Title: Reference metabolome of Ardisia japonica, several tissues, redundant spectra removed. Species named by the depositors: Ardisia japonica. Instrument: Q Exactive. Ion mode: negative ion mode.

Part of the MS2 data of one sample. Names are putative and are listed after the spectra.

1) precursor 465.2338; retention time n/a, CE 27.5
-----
[57.0345,5];
[59.0138,100] = C2H3O2-;
[71.0138,15] = C3H3O2-;
[85.0295,3] = C4H5O2-;
[89.0244,23] = C3H5O3-;
[101.0243,9] = C4H5O3-;
[113.0242,8] = C5H5O3-;
[119.0350,10] = C4H7O4-;
[149.0971,18];
[153.0921,6];
[161.0455,6] = C6H9O5-;
[167.1077,25];
[179.0562,8] = C6H11O6-;
[225.1498,5];
[405.2127,21] = C19H33O9- loss of C2H4O2
-----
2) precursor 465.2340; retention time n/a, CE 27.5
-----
[57.0345,8] = C3H5O-;
[59.0138,100] = C2H3O2-;
[71.0138,29] = C3H3O2-;
[72.9753,13];
[89.0244,47] = C3H5O3-;
[101.0244,18] = C4H5O3-;
[113.0245,14] = C5H5O3-;
[119.0350,17] = C4H7O4-;
[125.0244,19] = C6H5O3-;
[149.0972,23] = C10H13O-;
[161.0456,7] = C6H9O5-;
[167.1077,42] = C10H15O2-;
[177.0194,6] = C9H5O4-;
[179.0560,14] = C6H11O6-;
[225.1499,7] = C13H21O3-;
[285.0406,16];
[303.0504,16];
[405.2128,63] = C19H33O9- loss of C2H4O2
-----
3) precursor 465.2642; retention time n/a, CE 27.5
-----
[81.0344,2] = C5H5O-;
[109.0294,1];
[122.0374,16] = C7H6O2-•;
[123.0453,6] = C7H7O2-;
[135.0454,4] = C8H7O2-;
[136.0531,4];
[137.0242,4] = C7H5O3-;
[138.0322,43] = C7H6O3-•;
[139.0403,3] = C7H7O3-;
[148.0531,3];
[149.0609,2] = C9H9O2-;
[151.0400,1];
[164.0478,5] = C9H8O3-•;
[178.0633,2];
[381.2426,1];
[437.2690,7] = C28H37O4- loss of CO;
[447.2541,6] = C29H35O4- loss of H2O;
[465.2641,100] = C29H37O5- (precursor)
-----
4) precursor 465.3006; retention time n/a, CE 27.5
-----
[81.0345,3] = C5H5O-;
[108.0217,1] = C6H4O2-•;
[122.0373,6] = C7H6O2-•;
[123.0452,7] = C7H7O2-;
[135.0452,5] = C8H7O2-;
[136.0527,4] = C8H8O2-•;
[137.0612,1] = C8H9O2-;
[149.0607,6] = C9H9O2-;
[160.8430,1];
[161.0611,2] = C10H9O2-;
[163.0766,2] = C10H11O2-;
[241.0520,2];
[299.2018,2] = C20H27O2- loss of C10H14O2;
[329.2501,2];
[407.2262,2];
[421.3102,2] = C29H41O2- loss of CO2;
[423.2494,5];
[465.3031,100] = C30H41O4- (precursor)
-----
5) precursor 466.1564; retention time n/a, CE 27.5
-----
[59.0137,13] = C2H3O2-;
[61.9883,100];
[71.0138,4] = C3H3O2-;
[73.0294,16] = C3H5O2-;
[83.0137,3];
[101.0243,8] = C4H5O3-;
[155.1077,17] = C9H15O2-;
[197.1183,5] = C11H17O3-
-----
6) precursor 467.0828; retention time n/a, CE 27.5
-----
[59.0138,8] = C2H3O2-;
[107.0137,6];
[108.0217,22] = C6H4O2-•;
[109.0296,19] = C6H5O2-;
[123.0088,10];
[124.0166,9] = C6H4O3-•;
[125.0245,31] = C6H5O3-;
[138.0197,9];
[139.0401,7] = C7H7O3-;
[151.0036,9];
[152.0115,27] = C7H4O4-•;
[153.0193,18] = C7H5O4-;
[169.0143,41] = C7H5O5-;
[169.0504,9] = C8H9O4-;
[313.0559,9] = C13H13O9- loss of C7H6O4;
[315.0719,10] = C13H15O9- loss of C7H4O4;
[423.0930,17] = C19H19O11- loss of CO2;
[467.0811,100] = C20H19O13- (precursor)
-----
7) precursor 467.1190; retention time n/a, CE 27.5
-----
[57.0344,8] = C3H5O-;
[96.9602,8];
[109.0295,8] = C6H5O2-;
[111.0452,7] = C6H7O2-;
[125.0244,100] = C6H5O3-;
[137.0244,37] = C7H5O3-;
[138.0323,7];
[139.0401,20] = C7H7O3-;
[161.0816,7] = C7H13O4-;
[164.0115,10];
[165.0190,24] = C8H5O4-;
[167.0348,37] = C8H7O4-;
[179.0349,19] = C9H7O4-;
[219.0662,20] = C12H11O4-;
[221.0455,7] = C11H9O5-;
[261.0763,16] = C14H13O5-;
[305.0666,91] = C15H13O7- loss of C6H10O5;
[467.1201,80] = C21H23O12- (precursor)
-----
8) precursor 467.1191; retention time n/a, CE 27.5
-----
[57.0345,8] = C3H5O-;
[109.0296,8] = C6H5O2-;
[111.0452,7] = C6H7O2-;
[123.0087,6];
[125.0245,92] = C6H5O3-;
[137.0245,28] = C7H5O3-;
[139.0401,15] = C7H7O3-;
[161.0245,8] = C9H5O3-;
[164.0118,7];
[165.0193,22] = C8H5O4-;
[167.0350,26] = C8H7O4-;
[177.0195,6] = C9H5O4-;
[179.0349,17] = C9H7O4-;
[219.0661,16] = C12H11O4-;
[221.0451,7] = C11H9O5-;
[261.0765,11] = C14H13O5-;
[305.0665,100] = C15H13O7- loss of C6H10O5;
[467.1202,53] = C21H23O12- (precursor)
-----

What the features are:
1 (465.2338): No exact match. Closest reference: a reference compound, CC(O)C=CC1(O)C(C)C(OC2OC(CO)C(O)C(O)C2O)C(O)CC1(C)C ([M+HCOO]- 451.2185), shifted by +14.0157 (+CH2). So [M+HCOO]- of C20H36O9. Likely change: one more CH2 (methylated form or homolog). The scaffold is a hypothesis.
2 (465.2340): C21H37O11-; most likely C19H34O9 as [M+CH3COO]-. No structure assigned.
3 (465.2642): C29H37O5-; most likely C29H38O5 as [M-H]-. No structure assigned. (p = 0.98)
4 (465.3006): Composition C30H41O4-; not identified further. Likely class: Phenols.
5 (466.1564): The ion is best explained as C18H28NO13-.
6 (467.0828): Composition C20H19O13-; not identified further. (p = 1.00)
7 (467.1190): C21H23O12-; most likely C21H24O12 as [M-H]-. No structure assigned. Likely class: Flavonoids. (p = 0.99)
8 (467.1191): C21H23O12-; most likely C21H24O12 as [M-H]-. No structure assigned. Likely class: Flavonoids.
